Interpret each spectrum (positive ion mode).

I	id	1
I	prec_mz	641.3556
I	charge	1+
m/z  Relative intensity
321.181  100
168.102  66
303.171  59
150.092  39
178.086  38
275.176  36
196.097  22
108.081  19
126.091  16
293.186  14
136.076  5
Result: Ion formula C34H49N4O8+; adduct and structure open. Another ion of the same compound would help confirm this. (p = 0.92). Retention 6.0 min.
Peak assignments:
- 321.181: C17H25N2O4+
- 303.171: C17H23N2O3+
- 293.186: C16H25N2O3+
- 275.176: C16H23N2O2+
- 196.097: C10H14NO3+
- 178.086: C10H12NO2+
- 168.102: C9H14NO2+
- 150.092: C9H12NO+
- 136.076: C8H10NO+
- 126.091: C7H12NO+
- 108.081: C7H10N+

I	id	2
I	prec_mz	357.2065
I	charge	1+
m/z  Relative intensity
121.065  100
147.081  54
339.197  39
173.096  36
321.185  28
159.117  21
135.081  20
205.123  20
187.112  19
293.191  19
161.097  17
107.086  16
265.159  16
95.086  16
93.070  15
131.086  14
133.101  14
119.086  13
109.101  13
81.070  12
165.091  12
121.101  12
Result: Ion formula C22H29O4+; adduct and structure open. Likely class: Steroids and steroid derivatives. (p = 1.00). Retention 7.8 min.
Peak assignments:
- 339.197: C22H27O3+ (loss of H2O)
- 321.185: C22H25O2+ (loss of 2 H2O)
- 293.191: C21H25O+ (loss of CH2O2 + H2O)
- 265.159: C19H21O+ (loss of C3H8O3)
- 205.123: C13H17O2+ (loss of C9H12O2)
- 187.112: C13H15O+ (loss of C9H14O3)
- 173.096: C12H13O+ (loss of C10H16O3)
- 165.091: C10H13O2+ (loss of C12H16O2)
- 161.097: C11H13O+ (loss of C11H16O3)
- 159.117: C12H15+ (loss of C10H14O4)
- 147.081: C10H11O+
- 135.081: C9H11O+
- 131.086: C10H11+
- 121.101: C9H13+
- 121.065: C8H9O+
- 119.086: C9H11+
- 109.101: C8H13+
- 107.086: C8H11+
- 95.086: C7H11+
- 93.070: C7H9+
- 81.070: C6H9+

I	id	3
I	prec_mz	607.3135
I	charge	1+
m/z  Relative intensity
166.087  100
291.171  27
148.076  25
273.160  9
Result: Ion formula C33H43N4O7+; adduct and structure open. Likely class: Tetrapyrroles and derivatives. (p = 0.97). Retention 7.7 min.
Peak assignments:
- 291.171: C16H23N2O3+
- 273.160: C16H21N2O2+
- 166.087: C9H12NO2+
- 148.076: C9H10NO+

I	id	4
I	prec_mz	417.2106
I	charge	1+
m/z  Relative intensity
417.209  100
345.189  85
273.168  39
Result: C18H34NaO9+; most likely C18H34O9 as [M+Na]+. No structure assigned. Likely class: Carboxylic acids and derivatives. (p = 0.95). Retention 6.8 min.
Peak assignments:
- 417.209: C18H34NaO9+ (precursor)
- 345.189: C15H30NaO7+ (loss of C3H4O2)
- 273.168: C12H26NaO5+ (loss of C6H8O4)
Candidates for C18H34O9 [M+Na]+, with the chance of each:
- O=C(O)CCOCCCOCCCOCCCOCCCOCCC(=O)O (in silico) (0.15)
- C=CCOCCOCCOCCOCCOCCOCCOCCC(=O)O (0.08)
- something else (0.77)

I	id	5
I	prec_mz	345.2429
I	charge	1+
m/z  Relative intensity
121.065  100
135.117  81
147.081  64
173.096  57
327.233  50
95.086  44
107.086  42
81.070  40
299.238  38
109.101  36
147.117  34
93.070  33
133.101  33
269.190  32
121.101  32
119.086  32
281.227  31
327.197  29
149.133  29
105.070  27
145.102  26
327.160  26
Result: Ion formula C22H33O3+; adduct and structure open. Likely class: Steroids and steroid derivatives. (p = 1.00). Retention 8.2 min.
Peak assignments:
- 327.233: C22H31O2+ (loss of H2O)
- 299.238: C21H31O+ (loss of CH2O2)
- 281.227: C21H29+ (loss of CH2O2 + H2O)
- 269.190: C19H25O+ (loss of C3H8O2)
- 173.096: C12H13O+ (loss of C10H20O2)
- 149.133: C11H17+ (loss of C11H16O3)
- 147.117: C11H15+ (loss of C11H18O3)
- 147.081: C10H11O+ (loss of C12H22O2)
- 145.102: C11H13+
- 135.117: C10H15+
- 121.101: C9H13+
- 121.065: C8H9O+
- 119.086: C9H11+
- 109.101: C8H13+
- 107.086: C8H11+
- 105.070: C8H9+
- 95.086: C7H11+
- 93.070: C7H9+
- 81.070: C6H9+

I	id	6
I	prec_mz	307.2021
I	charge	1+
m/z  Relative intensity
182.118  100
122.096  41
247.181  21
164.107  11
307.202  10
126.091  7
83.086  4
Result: Ion formula probably C17H27N2O3+. (p = 0.51). Retention 6.9 min.
Peak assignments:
- 307.202: C17H27N2O3+ (precursor)
- 247.181: C15H23N2O+ (loss of C2H4O2)
- 182.118: C10H16NO2+ (loss of C7H11NO)
- 164.107: C10H14NO+ (loss of C7H13NO2)
- 126.091: C7H12NO+ (loss of C10H15NO2)
- 122.096: C8H12N+ (loss of C9H15NO3)
- 83.086: C6H11+

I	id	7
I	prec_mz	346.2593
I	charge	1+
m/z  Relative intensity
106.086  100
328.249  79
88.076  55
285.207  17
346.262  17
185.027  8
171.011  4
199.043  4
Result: C18H36NO5+; most likely C18H35NO5 as [M+H]+. No structure assigned. (p = 0.99). Retention 7.6 min.
Peak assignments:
- 346.262: C18H36NO5+ (precursor)
- 328.249: C18H34NO4+ (loss of H2O)
- 285.207: C16H29O4+ (loss of C2H7NO)
- 106.086: C4H12NO2+
- 88.076: C4H10NO+

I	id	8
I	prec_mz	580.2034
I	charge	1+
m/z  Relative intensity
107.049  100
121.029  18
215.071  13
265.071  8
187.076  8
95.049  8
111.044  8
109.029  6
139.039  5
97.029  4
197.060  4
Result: C27H34NO13+; most likely C27H30O13 as [M+NH4]+. No structure assigned. Likely class: Organooxygen compounds. (p = 0.97). Retention 6.0 min.
Peak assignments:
- 265.071: C13H13O6+
- 215.071: C13H11O3+
- 197.060: C13H9O2+
- 187.076: C12H11O2+
- 139.039: C7H7O3+
- 121.029: C7H5O2+
- 111.044: C6H7O2+
- 109.029: C6H5O2+
- 107.049: C7H7O+
- 97.029: C5H5O2+
- 95.049: C6H7O+

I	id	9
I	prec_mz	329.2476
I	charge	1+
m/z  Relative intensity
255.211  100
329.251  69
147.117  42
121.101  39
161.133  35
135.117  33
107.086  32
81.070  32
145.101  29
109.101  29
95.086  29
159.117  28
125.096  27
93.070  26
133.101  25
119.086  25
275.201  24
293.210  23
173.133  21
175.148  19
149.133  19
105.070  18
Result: Unknown. Retention 8.4 min.

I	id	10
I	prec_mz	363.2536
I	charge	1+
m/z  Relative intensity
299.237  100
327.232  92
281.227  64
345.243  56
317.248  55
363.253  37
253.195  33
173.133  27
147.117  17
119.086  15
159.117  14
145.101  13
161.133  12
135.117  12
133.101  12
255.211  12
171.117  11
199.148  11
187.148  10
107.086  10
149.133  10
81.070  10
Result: C22H35O4+; most likely C22H34O4 as [M+H]+. No structure assigned. (p = 0.91). Retention 8.2 min.
Peak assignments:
- 363.253: C22H35O4+ (precursor)
- 345.243: C22H33O3+ (loss of H2O)
- 327.232: C22H31O2+ (loss of 2 H2O)
- 317.248: C21H33O2+ (loss of CH2O2)
- 299.237: C21H31O+ (loss of CH2O2 + H2O)
- 281.227: C21H29+ (loss of CH6O4)
- 255.211: C19H27+ (loss of C3H8O4)
- 253.195: C19H25+ (loss of C3H10O4)
- 199.148: C15H19+ (loss of C7H16O4)
- 187.148: C14H19+ (loss of C8H16O4)
- 173.133: C13H17+ (loss of C9H18O4)
- 171.117: C13H15+ (loss of C9H20O4)
- 161.133: C12H17+
- 159.117: C12H15+
- 149.133: C11H17+
- 147.117: C11H15+
- 145.101: C11H13+
- 135.117: C10H15+
- 119.086: C9H11+
- 107.086: C8H11+
- 81.070: C6H9+

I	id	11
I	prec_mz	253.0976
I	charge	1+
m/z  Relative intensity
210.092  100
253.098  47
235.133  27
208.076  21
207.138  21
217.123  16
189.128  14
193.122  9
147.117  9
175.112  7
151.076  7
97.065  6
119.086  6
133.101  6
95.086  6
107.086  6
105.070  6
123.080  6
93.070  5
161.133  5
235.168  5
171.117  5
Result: C15H13N2O2+; most likely C15H12N2O2 as [M+H]+. No structure assigned. (p = 0.97). Retention 6.0 min.
Peak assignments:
- 253.098: C15H13N2O2+ (precursor)
- 210.092: C14H12NO+ (loss of HNCO)
- 208.076: C14H10NO+ (loss of CH3NO)
- 105.070: C8H9+ (loss of C7H4N2O2)
- 93.070: C7H9+ (loss of C8H4N2O2)
Candidates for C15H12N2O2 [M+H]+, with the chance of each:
- Oxcarbazepine, NC(=O)N1c2ccccc2CC(=O)c2ccccc21 (0.04)
- 10-hydroxybenzo[d][1]benzazepine-5-carboxamide, NC(=O)N1C=Cc2ccc(O)cc2-c2ccccc21 (0.03)
- NC(=O)N1C2=CC3OC3C=C2C=Cc2ccccc21 (0.03)
- something else (0.90)

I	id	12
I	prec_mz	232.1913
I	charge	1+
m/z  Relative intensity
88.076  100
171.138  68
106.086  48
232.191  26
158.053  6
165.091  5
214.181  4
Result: Level 3: related to the [M+H]+ ion of Lauryl diethanolamide, CCCCCCCCCCCC(=O)N(CCO)CCO, with -C4H8 (-56.0626 Da). Formula C12H25NO3, [M+H]+. The formula is firmer than the structure. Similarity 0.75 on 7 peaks. Retention 6.8 min.
Peak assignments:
- 232.191: C12H26NO3+ (precursor)
- 214.181: C12H24NO2+ (loss of H2O)
- 171.138: C10H19O2+ (loss of C2H7NO)
- 106.086: C4H12NO2+ (loss of C8H14O)
- 88.076: C4H10NO+ (loss of C8H16O2)

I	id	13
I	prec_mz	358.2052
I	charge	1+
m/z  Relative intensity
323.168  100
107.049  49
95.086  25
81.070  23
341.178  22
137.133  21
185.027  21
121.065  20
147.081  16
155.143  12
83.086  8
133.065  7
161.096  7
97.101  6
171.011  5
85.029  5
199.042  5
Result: Ion formula C18H32NO4S+; adduct and structure open. (p = 0.99). Retention 8.2 min.
Peak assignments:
- 341.178: C18H29O4S+ (loss of NH3)
- 323.168: C18H27O3S+ (loss of H2O + NH3)
- 199.042: C9H11O3S+ (loss of C9H21NO)
- 185.027: C8H9O3S+ (loss of C10H23NO)
- 171.011: C7H7O3S+ (loss of C11H25NO)
- 161.096: C11H13O+ (loss of C7H19NO3S)
- 155.143: C10H19O+
- 147.081: C10H11O+
- 137.133: C10H17+
- 133.065: C9H9O+
- 121.065: C8H9O+
- 107.049: C7H7O+
- 97.101: C7H13+
- 95.086: C7H11+
- 85.029: C4H5O2+
- 83.086: C6H11+
- 81.070: C6H9+

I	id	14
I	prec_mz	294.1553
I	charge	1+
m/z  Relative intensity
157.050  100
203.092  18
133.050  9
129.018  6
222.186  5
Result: [M+NH4]+, C12H20O7, CCOC(=O)CC(O)(CC(=O)OCC)C(=O)OCC, Triethyl citrate [level 2] No standard was run, so an isomer is possible. (Organic acids and derivatives > Carboxylic acids and derivatives). Retention 6.8 min.
Peak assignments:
- 203.092: C9H15O5+ (loss of C3H9NO2)
- 157.050: C7H9O4+ (loss of C5H15NO3)
- 133.050: C5H9O4+ (loss of C7H15NO3)
- 129.018: C5H5O4+ (loss of C7H19NO3)

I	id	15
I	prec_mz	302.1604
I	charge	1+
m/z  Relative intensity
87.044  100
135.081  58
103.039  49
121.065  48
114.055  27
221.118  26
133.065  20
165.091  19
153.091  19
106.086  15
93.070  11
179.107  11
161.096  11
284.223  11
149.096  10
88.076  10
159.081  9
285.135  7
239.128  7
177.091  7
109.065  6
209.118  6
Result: Ion formula C14H24NO6+; adduct and structure open. (p = 0.99). Retention 6.4 min.
Peak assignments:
- 239.128: C13H19O4+ (loss of CH5NO2)
- 221.118: C13H17O3+ (loss of CH7NO3)
- 209.118: C12H17O3+ (loss of C2H7NO3)
- 179.107: C11H15O2+ (loss of C3H9NO4)
- 177.091: C11H13O2+ (loss of C3H11NO4)
- 165.091: C10H13O2+ (loss of C4H11NO4)
- 161.096: C11H13O+ (loss of C3H11NO5)
- 159.081: C11H11O+ (loss of C3H13NO5)
- 153.091: C9H13O2+ (loss of C5H11NO4)
- 149.096: C10H13O+ (loss of C4H11NO5)
- 135.081: C9H11O+ (loss of C5H13NO5)
- 133.065: C9H9O+ (loss of C5H15NO5)
- 121.065: C8H9O+ (loss of C6H15NO5)
- 109.065: C7H9O+ (loss of C7H15NO5)
- 103.039: C4H7O3+ (loss of C10H17NO3)
- 93.070: C7H9+
- 87.044: C4H7O2+

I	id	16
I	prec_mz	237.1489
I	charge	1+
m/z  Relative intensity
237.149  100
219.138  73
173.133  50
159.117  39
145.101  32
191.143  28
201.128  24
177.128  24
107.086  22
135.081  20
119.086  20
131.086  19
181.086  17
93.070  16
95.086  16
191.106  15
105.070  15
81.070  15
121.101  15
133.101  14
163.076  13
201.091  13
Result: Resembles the [M+H]+ spectrum of Damsin (C=C1C(=O)OC2C1CCC(C)C1CCC(=O)C12C, m/z 249.1485); the precursor differs by -C. So [M+H]+ of C14H20O3. Treat the relationship as a lead only. Retention 6.2 min.
Peak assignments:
- 237.149: C14H21O3+ (precursor)
- 219.138: C14H19O2+ (loss of H2O)
- 201.128: C14H17O+ (loss of 2 H2O)
- 191.143: C13H19O+ (loss of CH2O2)
- 191.106: C12H15O2+ (loss of C2H6O)
- 177.128: C12H17O+ (loss of C2H4O2)
- 173.133: C13H17+ (loss of CH2O2 + H2O)
- 163.076: C10H11O2+ (loss of C4H10O)
- 159.117: C12H15+ (loss of C2H6O3)
- 145.101: C11H13+ (loss of C3H8O3)
- 135.081: C9H11O+ (loss of C5H10O2)
- 131.086: C10H11+ (loss of C4H10O3)
- 121.101: C9H13+ (loss of C5H8O3)
- 119.086: C9H11+ (loss of C5H10O3)
- 107.086: C8H11+ (loss of C6H10O3)
- 105.070: C8H9+ (loss of C6H12O3)
- 95.086: C7H11+ (loss of C7H10O3)
- 93.070: C7H9+ (loss of C7H12O3)
- 81.070: C6H9+ (loss of C8H12O3)

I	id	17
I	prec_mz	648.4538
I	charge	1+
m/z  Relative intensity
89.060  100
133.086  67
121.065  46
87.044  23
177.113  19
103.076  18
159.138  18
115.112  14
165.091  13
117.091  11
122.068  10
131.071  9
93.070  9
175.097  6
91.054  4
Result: C30H66NO13+; most likely C30H62O13 as [M+NH4]+. No structure assigned. Likely class: Organooxygen compounds. (p = 0.96). Retention 7.8 min.
Peak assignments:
- 177.113: C8H17O4+
- 175.097: C8H15O4+
- 165.091: C10H13O2+
- 159.138: C9H19O2+
- 131.071: C6H11O3+
- 121.065: C8H9O+
- 117.091: C6H13O2+
- 115.112: C7H15O+
- 103.076: C5H11O2+
- 93.070: C7H9+
- 91.054: C7H7+
- 89.060: C4H9O2+
- 87.044: C4H7O2+

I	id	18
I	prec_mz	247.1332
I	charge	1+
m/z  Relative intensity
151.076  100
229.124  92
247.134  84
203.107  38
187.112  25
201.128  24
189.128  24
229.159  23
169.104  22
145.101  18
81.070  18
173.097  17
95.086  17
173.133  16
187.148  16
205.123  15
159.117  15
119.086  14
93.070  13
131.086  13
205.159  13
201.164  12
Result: Ion formula C15H19O3+; adduct and structure open. (p = 1.00). Retention 7.4 min.
Peak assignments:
- 247.134: C15H19O3+ (precursor)
- 205.123: C13H17O2+ (loss of C2H2O)
- 203.107: C13H15O2+ (loss of C2H4O)
- 201.128: C14H17O+ (loss of CH2O2)
- 189.128: C13H17O+ (loss of C2H2O2)
- 187.112: C13H15O+ (loss of C2H4O2)
- 173.133: C13H17+ (loss of C2H2O3)
- 173.097: C12H13O+ (loss of C3H6O2)
- 159.117: C12H15+ (loss of C3H4O3)
- 151.076: C9H11O2+ (loss of C6H8O)
- 145.101: C11H13+ (loss of C4H6O3)
- 131.086: C10H11+ (loss of C5H8O3)
- 119.086: C9H11+ (loss of C6H8O3)
- 95.086: C7H11+ (loss of C8H8O3)
- 93.070: C7H9+ (loss of C8H10O3)
- 81.070: C6H9+ (loss of C9H10O3)

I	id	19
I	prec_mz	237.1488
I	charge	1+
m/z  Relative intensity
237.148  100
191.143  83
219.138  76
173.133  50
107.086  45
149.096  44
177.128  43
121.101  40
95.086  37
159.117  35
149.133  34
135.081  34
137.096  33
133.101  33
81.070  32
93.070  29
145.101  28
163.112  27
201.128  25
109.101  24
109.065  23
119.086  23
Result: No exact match. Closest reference: 3a-hydroxy-3,5a,9-trimethyl-2H,3H,3aH,4H,5H,5aH,6H,7H,8H,9bH-naphtho[1,2-b]furan-2-one, CC1=C2C3OC(=O)C(C)C3(O)CCC2(C)CCC1 ([M+H]+ 251.1642), shifted by -14.0157 (-CH2). That gives C14H20O3 ([M+H]+). Probably one CH2 fewer (demethylated form or lower homolog); the site is not known. The link is tentative. Retention 7.2 min.
Peak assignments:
- 237.148: C14H21O3+ (precursor)
- 219.138: C14H19O2+ (loss of H2O)
- 201.128: C14H17O+ (loss of 2 H2O)
- 191.143: C13H19O+ (loss of CH2O2)
- 177.128: C12H17O+ (loss of C2H4O2)
- 173.133: C13H17+ (loss of CH2O2 + H2O)
- 163.112: C11H15O+ (loss of C3H6O2)
- 159.117: C12H15+ (loss of C2H6O3)
- 149.133: C11H17+ (loss of C3H4O3)
- 149.096: C10H13O+ (loss of C4H8O2)
- 145.101: C11H13+ (loss of C3H8O3)
- 137.096: C9H13O+ (loss of C5H8O2)
- 135.081: C9H11O+ (loss of C5H10O2)
- 121.101: C9H13+ (loss of C5H8O3)
- 119.086: C9H11+ (loss of C5H10O3)
- 109.101: C8H13+ (loss of C6H8O3)
- 109.065: C7H9O+ (loss of C7H12O2)
- 107.086: C8H11+ (loss of C6H10O3)
- 95.086: C7H11+ (loss of C7H10O3)
- 93.070: C7H9+ (loss of C7H12O3)
- 81.070: C6H9+ (loss of C8H12O3)

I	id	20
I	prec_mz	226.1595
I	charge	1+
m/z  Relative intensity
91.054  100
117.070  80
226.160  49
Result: Ion formula C16H20N+; adduct and structure open. (p = 1.00). Retention 6.7 min.
Peak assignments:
- 226.160: C16H20N+ (precursor)
- 117.070: C9H9+ (loss of C7H11N)
- 91.054: C7H7+ (loss of C9H13N)

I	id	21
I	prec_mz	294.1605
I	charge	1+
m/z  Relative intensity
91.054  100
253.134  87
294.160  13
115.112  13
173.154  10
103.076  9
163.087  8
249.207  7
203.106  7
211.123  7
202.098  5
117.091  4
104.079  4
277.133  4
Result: Ion formula C18H20N3O+; adduct and structure open. (p = 1.00). Retention 8.0 min.
Peak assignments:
- 294.160: C18H20N3O+ (precursor)
- 277.133: C18H17N2O+ (loss of NH3)
- 253.134: C16H17N2O+ (loss of C2H3N)
- 211.123: C14H15N2+ (loss of C4H5NO)
- 202.098: C11H12N3O+ (loss of C7H8)
- 163.087: C9H11N2O+ (loss of C9H9N)
- 91.054: C7H7+

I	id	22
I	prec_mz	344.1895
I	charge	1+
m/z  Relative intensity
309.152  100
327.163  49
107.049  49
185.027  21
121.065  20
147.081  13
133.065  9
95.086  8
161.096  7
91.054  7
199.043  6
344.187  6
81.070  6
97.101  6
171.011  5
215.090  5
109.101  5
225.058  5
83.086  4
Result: Ion formula probably C17H30NO4S+. (p = 0.88). Retention 7.6 min.
Peak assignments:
- 344.187: C17H30NO4S+ (precursor)
- 327.163: C17H27O4S+ (loss of NH3)
- 309.152: C17H25O3S+ (loss of H2O + NH3)
- 215.090: C14H15S+ (loss of C3H15NO4)
- 199.043: C9H11O3S+ (loss of C8H19NO)
- 185.027: C8H9O3S+ (loss of C9H21NO)
- 171.011: C7H7O3S+ (loss of C10H23NO)
- 161.096: C11H13O+ (loss of C6H17NO3S)
- 147.081: C10H11O+ (loss of C7H19NO3S)
- 133.065: C9H9O+
- 121.065: C8H9O+
- 109.101: C8H13+
- 107.049: C7H7O+
- 97.101: C7H13+
- 95.086: C7H11+
- 91.054: C7H7+
- 83.086: C6H11+
- 81.070: C6H9+

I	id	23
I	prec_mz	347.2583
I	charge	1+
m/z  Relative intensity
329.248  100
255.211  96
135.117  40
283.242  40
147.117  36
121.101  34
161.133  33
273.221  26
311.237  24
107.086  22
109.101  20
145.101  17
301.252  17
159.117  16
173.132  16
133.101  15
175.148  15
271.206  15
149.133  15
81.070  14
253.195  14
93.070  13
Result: Ion formula C22H35O3+; adduct and structure open. Likely class: Steroids and steroid derivatives. (p = 1.00). Retention 8.4 min.
Peak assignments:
- 329.248: C22H33O2+ (loss of H2O)
- 311.237: C22H31O+ (loss of 2 H2O)
- 301.252: C21H33O+ (loss of CH2O2)
- 283.242: C21H31+ (loss of CH2O2 + H2O)
- 273.221: C19H29O+ (loss of C3H6O2)
- 271.206: C19H27O+ (loss of C3H8O2)
- 255.211: C19H27+ (loss of C3H8O3)
- 253.195: C19H25+ (loss of C3H10O3)
- 175.148: C13H19+ (loss of C9H16O3)
- 173.132: C13H17+ (loss of C9H18O3)
- 161.133: C12H17+ (loss of C10H18O3)
- 159.117: C12H15+ (loss of C10H20O3)
- 149.133: C11H17+ (loss of C11H18O3)
- 147.117: C11H15+
- 145.101: C11H13+
- 135.117: C10H15+
- 121.101: C9H13+
- 109.101: C8H13+
- 107.086: C8H11+
- 93.070: C7H9+
- 81.070: C6H9+
Candidates, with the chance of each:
- CC1C(=O)OC2CC3C4CCC5CC(O)CCC5(C)C4CCC3(C)C21 as [M+H]+ (0.13)
- Dinordeoxycholic acid, CC(C(=O)O)C1CCC2C3CCC4CC(O)CCC4(C)C3CC(O)C12C as [M+H-H2O]+ (0.06)
- Bis-nor-chenodeoxycholic-acid, CC(C(=O)O)C1CCC2C3C(O)CC4CC(O)CCC4(C)C3CCC12C as [M+H-H2O]+ (0.04)
- something else (0.77)

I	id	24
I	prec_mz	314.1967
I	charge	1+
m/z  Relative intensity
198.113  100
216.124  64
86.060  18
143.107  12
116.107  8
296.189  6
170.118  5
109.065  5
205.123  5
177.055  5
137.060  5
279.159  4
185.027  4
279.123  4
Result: Ion formula C16H28NO5+; adduct and structure open. (p = 0.99). Retention 6.2 min.
Peak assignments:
- 279.159: C16H23O4+ (loss of H2O + NH3)
- 216.124: C10H18NO4+ (loss of C6H10O)
- 205.123: C13H17O2+ (loss of C3H11NO3)
- 198.113: C10H16NO3+ (loss of C6H12O2)
- 170.118: C9H16NO2+ (loss of C7H12O3)
- 143.107: C8H15O2+ (loss of C8H13NO3)
- 137.060: C8H9O2+ (loss of C8H19NO3)
- 116.107: C6H14NO+ (loss of C10H14O4)
- 109.065: C7H9O+
- 86.060: C4H8NO+

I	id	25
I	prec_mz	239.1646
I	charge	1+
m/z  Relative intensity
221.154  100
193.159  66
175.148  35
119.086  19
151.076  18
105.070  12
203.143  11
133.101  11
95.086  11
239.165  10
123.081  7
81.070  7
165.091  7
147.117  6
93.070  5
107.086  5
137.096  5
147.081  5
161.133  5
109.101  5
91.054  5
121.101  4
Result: Putatively 3,4-Dimethyl-5-pentyl-2-furanpropanoic acid (C14H22O3, [M+H]+): o1c(CCCCC)c(C)c(C)c1CCC(=O)O. Belongs to Lipids and lipid-like molecules / Fatty Acyls. Retention 8.4 min.
Peak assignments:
- 239.165: C14H23O3+ (precursor)
- 221.154: C14H21O2+ (loss of H2O)
- 203.143: C14H19O+ (loss of 2 H2O)
- 193.159: C13H21O+ (loss of CH2O2)
- 175.148: C13H19+ (loss of CH2O2 + H2O)
- 165.091: C10H13O2+ (loss of C4H10O)
- 151.076: C9H11O2+ (loss of C5H12O)
- 147.117: C11H15+ (loss of C3H8O3)
- 137.096: C9H13O+ (loss of C5H10O2)
- 123.081: C8H11O+ (loss of C6H12O2)
- 119.086: C9H11+ (loss of C5H12O3)
- 109.101: C8H13+ (loss of C6H10O3)
- 107.086: C8H11+ (loss of C6H12O3)
- 105.070: C8H9+ (loss of C6H14O3)
- 95.086: C7H11+ (loss of C7H12O3)
- 93.070: C7H9+ (loss of C7H14O3)
- 91.054: C7H7+ (loss of C7H16O3)
- 81.070: C6H9+ (loss of C8H14O3)

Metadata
Source given for the study: environmental samples
Acquired on: Q Exactive
Sample: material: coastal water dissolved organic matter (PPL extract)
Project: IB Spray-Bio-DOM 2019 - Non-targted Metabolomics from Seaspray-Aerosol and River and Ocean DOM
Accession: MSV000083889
